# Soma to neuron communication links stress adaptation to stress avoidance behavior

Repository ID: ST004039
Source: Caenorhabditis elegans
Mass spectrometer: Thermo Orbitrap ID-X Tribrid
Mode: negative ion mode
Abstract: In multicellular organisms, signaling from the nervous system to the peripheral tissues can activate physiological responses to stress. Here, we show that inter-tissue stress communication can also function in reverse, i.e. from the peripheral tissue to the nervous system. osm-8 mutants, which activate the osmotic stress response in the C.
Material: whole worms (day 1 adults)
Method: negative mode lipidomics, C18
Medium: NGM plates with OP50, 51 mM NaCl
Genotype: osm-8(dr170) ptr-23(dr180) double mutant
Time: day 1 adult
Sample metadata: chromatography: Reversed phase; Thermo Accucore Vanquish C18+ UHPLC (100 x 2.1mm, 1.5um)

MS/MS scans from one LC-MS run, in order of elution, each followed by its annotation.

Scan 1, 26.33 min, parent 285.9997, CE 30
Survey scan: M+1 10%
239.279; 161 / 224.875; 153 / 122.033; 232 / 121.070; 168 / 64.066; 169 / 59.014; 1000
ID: No confident match or formula.

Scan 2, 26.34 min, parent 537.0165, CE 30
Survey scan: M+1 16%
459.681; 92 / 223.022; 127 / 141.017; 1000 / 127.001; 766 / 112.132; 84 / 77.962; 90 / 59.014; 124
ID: Unknown.

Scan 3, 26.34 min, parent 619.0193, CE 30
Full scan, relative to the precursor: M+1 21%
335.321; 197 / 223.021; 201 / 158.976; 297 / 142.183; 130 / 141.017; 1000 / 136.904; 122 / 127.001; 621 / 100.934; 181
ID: No annotation.

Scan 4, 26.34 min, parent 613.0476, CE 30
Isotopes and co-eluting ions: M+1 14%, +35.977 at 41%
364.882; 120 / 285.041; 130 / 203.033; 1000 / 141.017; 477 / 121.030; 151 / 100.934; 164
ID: Unknown.

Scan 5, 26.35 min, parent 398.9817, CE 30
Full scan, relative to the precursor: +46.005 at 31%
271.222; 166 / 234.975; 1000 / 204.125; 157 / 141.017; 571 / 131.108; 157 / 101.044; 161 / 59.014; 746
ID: Unknown.

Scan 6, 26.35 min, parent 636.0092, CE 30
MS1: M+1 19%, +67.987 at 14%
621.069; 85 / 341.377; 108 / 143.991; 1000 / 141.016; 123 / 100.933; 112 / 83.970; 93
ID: No annotation.

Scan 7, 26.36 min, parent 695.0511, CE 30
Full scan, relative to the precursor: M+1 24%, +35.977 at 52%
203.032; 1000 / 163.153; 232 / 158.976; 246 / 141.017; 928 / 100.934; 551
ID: No annotation.

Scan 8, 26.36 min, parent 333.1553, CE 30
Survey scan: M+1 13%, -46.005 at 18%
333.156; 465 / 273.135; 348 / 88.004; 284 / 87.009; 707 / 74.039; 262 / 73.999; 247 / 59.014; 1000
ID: The ion is C15H25O8-. (p = 0.98)
